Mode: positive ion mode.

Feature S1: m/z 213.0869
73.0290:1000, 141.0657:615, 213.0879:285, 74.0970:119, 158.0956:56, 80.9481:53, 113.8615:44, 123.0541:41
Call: Composition C9H13N2O4+; not identified further. It comes off at 679 s.
Fragment ions: m/z 73.0290 C3H5O2+; m/z 141.0657 C6H9N2O2+ (C3H4O2 lost); m/z 213.0879 precursor

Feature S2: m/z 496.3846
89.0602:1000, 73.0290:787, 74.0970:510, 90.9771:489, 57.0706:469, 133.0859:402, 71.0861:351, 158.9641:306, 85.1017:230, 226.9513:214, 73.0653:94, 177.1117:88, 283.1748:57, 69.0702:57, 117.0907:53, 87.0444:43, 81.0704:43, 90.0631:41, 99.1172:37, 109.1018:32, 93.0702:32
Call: Composition C25H54NO8+; not identified further. It comes off at 603 s.
Fragment ions: m/z 57.0706 C4H9+; m/z 69.0702 C5H9+; m/z 71.0861 C5H11+; m/z 73.0290 C3H5O2+; m/z 73.0653 C4H9O+; m/z 81.0704 C6H9+; m/z 85.1017 C6H13+; m/z 87.0444 C4H7O2+; m/z 89.0602 C4H9O2+; m/z 117.0907 C6H13O2+; m/z 133.0859 C6H13O3+; m/z 177.1117 C8H17O4+; m/z 283.1748 C12H27O7+

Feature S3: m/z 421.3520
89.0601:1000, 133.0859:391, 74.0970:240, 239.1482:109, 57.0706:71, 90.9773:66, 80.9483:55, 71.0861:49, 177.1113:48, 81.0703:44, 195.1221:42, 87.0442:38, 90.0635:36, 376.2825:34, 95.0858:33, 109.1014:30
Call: C23H49O6+; most likely C23H48O6 as [M+H]+. No structure assigned. Likely class: Organooxygen compounds. It comes off at 594 s.
Fragment ions: m/z 57.0706 C4H9+; m/z 71.0861 C5H11+; m/z 81.0703 C6H9+; m/z 195.1221 C8H19O5+
Possible structures for C23H48O6 [M+H]+ (probability): 2-[2-[2-[2-(2-tridecoxyethoxy)ethoxy]ethoxy]ethoxy]ethanol, CCCCCCCCCCCCCOCCOCCOCCOCCOCCO, p=0.48; something else, p=0.52

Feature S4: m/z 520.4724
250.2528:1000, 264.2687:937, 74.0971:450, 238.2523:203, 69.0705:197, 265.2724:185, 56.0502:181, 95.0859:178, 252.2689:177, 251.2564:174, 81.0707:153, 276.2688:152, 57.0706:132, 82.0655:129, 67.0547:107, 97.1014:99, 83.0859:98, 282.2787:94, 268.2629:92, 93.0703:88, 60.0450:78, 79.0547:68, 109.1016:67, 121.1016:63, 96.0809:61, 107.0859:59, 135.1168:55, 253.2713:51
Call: Fragments are those of a ceramide. Mass fits Cer 33:3;O2, C33H61NO3, as [M+H]+. It comes off at 689 s.
Fragment ions: m/z 56.0502 C3H6N+; m/z 57.0706 C4H9+; m/z 60.0450 C2H6NO+; m/z 67.0547 C5H7+; m/z 69.0705 C5H9+; m/z 74.0971 C4H12N+; m/z 79.0547 C6H7+; m/z 81.0707 C6H9+; m/z 82.0655 C5H8N+; m/z 83.0859 C6H11+; m/z 93.0703 C7H9+; m/z 95.0859 C7H11+; m/z 96.0809 C6H10N+; m/z 97.1014 C7H13+; m/z 107.0859 C8H11+; m/z 109.1016 C8H13+; m/z 121.1016 C9H13+; m/z 135.1168 C10H15+; m/z 250.2528 C17H32N+; m/z 252.2689 C17H34N+; m/z 264.2687 C18H34N+; m/z 268.2629 C17H34NO+; m/z 276.2688 C19H34N+; m/z 282.2787 C18H36NO+

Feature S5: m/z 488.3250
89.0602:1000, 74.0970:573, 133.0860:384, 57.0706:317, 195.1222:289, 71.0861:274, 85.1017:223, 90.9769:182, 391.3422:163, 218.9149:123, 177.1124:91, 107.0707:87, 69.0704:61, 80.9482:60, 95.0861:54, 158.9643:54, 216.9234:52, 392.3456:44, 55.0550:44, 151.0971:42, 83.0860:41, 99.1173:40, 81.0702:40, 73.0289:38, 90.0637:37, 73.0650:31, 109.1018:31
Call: Composition C22H50NO8S+; not identified further. It comes off at 595 s.
Fragment ions: m/z 55.0550 C4H7+; m/z 57.0706 C4H9+; m/z 69.0704 C5H9+; m/z 71.0861 C5H11+; m/z 83.0860 C6H11+; m/z 85.1017 C6H13+; m/z 89.0602 C4H9O2+; m/z 95.0861 C7H11+; m/z 99.1173 C7H15+; m/z 107.0707 C4H11O3+; m/z 133.0860 C6H13O3+; m/z 151.0971 C6H15O4+; m/z 177.1124 C8H17O4+; m/z 195.1222 C8H19O5+; m/z 391.3422 C22H47O5+ (H3NO3S lost)

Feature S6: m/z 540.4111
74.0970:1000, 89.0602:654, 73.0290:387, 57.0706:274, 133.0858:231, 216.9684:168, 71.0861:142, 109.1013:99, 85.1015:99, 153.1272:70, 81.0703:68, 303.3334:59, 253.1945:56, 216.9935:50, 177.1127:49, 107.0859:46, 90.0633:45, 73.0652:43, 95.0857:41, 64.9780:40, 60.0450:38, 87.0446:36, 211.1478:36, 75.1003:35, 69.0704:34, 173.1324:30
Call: Composition C27H58NO9+; not identified further. It comes off at 602 s.
Fragment ions: m/z 57.0706 C4H9+; m/z 71.0861 C5H11+; m/z 73.0290 C3H5O2+; m/z 73.0652 C4H9O+; m/z 81.0703 C6H9+; m/z 85.1015 C6H13+; m/z 89.0602 C4H9O2+; m/z 95.0857 C7H11+; m/z 107.0859 C8H11+; m/z 109.1013 C8H13+; m/z 133.0858 C6H13O3+; m/z 153.1272 C10H17O+; m/z 177.1127 C8H17O4+

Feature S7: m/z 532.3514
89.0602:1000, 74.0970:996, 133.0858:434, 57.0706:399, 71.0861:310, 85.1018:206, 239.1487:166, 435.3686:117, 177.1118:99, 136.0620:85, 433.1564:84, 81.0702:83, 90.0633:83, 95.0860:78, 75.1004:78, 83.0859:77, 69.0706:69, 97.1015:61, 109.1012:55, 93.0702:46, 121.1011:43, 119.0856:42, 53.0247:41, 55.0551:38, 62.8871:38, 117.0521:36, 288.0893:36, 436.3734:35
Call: Composition C24H54NO9S+; not identified further. Likely class: Organic sulfuric acids and derivatives. It comes off at 597 s.
Fragment ions: m/z 57.0706 C4H9+; m/z 69.0706 C5H9+; m/z 71.0861 C5H11+; m/z 81.0702 C6H9+; m/z 83.0859 C6H11+; m/z 85.1018 C6H13+; m/z 89.0602 C4H9O2+; m/z 93.0702 C7H9+; m/z 95.0860 C7H11+; m/z 97.1015 C7H13+; m/z 109.1012 C8H13+; m/z 119.0856 C9H11+; m/z 121.1011 C9H13+; m/z 133.0858 C6H13O3+; m/z 177.1118 C8H17O4+; m/z 239.1487 C10H23O6+; m/z 435.3686 C24H51O6+ (H3NO3S lost)

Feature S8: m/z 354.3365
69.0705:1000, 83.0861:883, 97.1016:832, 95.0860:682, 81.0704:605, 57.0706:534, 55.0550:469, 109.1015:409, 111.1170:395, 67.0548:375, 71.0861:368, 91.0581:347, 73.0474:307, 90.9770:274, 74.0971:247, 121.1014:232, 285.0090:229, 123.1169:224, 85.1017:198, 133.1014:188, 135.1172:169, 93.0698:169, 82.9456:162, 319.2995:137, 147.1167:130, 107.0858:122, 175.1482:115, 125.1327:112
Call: Composition C22H44NO2+; not identified further. It comes off at 616 s.
Fragment ions: m/z 55.0550 C4H7+; m/z 57.0706 C4H9+; m/z 67.0548 C5H7+; m/z 69.0705 C5H9+; m/z 71.0861 C5H11+; m/z 74.0971 C4H12N+; m/z 81.0704 C6H9+; m/z 83.0861 C6H11+; m/z 85.1017 C6H13+; m/z 93.0698 C7H9+; m/z 95.0860 C7H11+; m/z 97.1016 C7H13+; m/z 107.0858 C8H11+; m/z 109.1015 C8H13+; m/z 111.1170 C8H15+; m/z 121.1014 C9H13+; m/z 123.1169 C9H15+; m/z 125.1327 C9H17+; m/z 133.1014 C10H13+; m/z 135.1172 C10H15+; m/z 147.1167 C11H15+; m/z 175.1482 C13H19+; m/z 319.2995 C22H39O+ (H2O + NH3 lost)

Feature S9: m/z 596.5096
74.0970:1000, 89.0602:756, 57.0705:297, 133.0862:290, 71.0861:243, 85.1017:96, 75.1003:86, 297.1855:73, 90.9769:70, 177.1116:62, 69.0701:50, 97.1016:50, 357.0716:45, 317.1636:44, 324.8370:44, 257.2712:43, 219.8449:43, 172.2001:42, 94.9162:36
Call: Composition C32H70NO8+; not identified further. Likely class: Organooxygen compounds. It comes off at 661 s.
Fragment ions: m/z 57.0705 C4H9+; m/z 69.0701 C5H9+; m/z 71.0861 C5H11+; m/z 85.1017 C6H13+; m/z 97.1016 C7H13+

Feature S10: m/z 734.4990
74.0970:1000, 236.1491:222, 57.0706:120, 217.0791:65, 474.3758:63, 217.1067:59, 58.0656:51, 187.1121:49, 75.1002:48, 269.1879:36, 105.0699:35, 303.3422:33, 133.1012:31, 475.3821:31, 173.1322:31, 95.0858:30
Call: Lipid: DGTS 35:10 (C45H67NO7, [M+H]+). It comes off at 625 s.
Fragment ions: m/z 57.0706 C4H9+; m/z 58.0656 C3H8N+; m/z 74.0970 C4H12N+; m/z 187.1121 C13H15O+; m/z 217.1067 C10H17O5+; m/z 236.1491 C10H22NO5+

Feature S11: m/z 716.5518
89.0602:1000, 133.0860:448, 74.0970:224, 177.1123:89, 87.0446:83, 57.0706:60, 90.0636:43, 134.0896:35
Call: Composition C36H78NO12+; not identified further. It comes off at 599 s.
Fragment ions: m/z 57.0706 C4H9+; m/z 87.0446 C4H7O2+; m/z 89.0602 C4H9O2+; m/z 133.0860 C6H13O3+; m/z 177.1123 C8H17O4+

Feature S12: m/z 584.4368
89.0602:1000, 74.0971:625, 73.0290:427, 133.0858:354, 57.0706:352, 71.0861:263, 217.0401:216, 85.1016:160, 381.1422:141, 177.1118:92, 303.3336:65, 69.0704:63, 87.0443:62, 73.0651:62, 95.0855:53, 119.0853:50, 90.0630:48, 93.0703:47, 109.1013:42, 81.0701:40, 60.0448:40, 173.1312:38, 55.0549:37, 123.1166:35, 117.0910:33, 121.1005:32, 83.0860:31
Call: Composition C29H62NO10+; not identified further. It comes off at 600 s.
Fragment ions: m/z 57.0706 C4H9+; m/z 69.0704 C5H9+; m/z 71.0861 C5H11+; m/z 73.0290 C3H5O2+; m/z 73.0651 C4H9O+; m/z 81.0701 C6H9+; m/z 85.1016 C6H13+; m/z 87.0443 C4H7O2+; m/z 89.0602 C4H9O2+; m/z 93.0703 C7H9+; m/z 95.0855 C7H11+; m/z 109.1013 C8H13+; m/z 119.0853 C9H11+; m/z 133.0858 C6H13O3+; m/z 177.1118 C8H17O4+

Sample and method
Source given for the study: environmental samples
MS platform: Q Exactive HF
Preparation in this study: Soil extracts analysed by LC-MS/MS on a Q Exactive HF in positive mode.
Material: forest soil
Method: positive mode LC-MS/MS, Q Exactive HF
Setting: forest
Title: Tuebingen Forest Soil Meta-Metabolome
MassIVE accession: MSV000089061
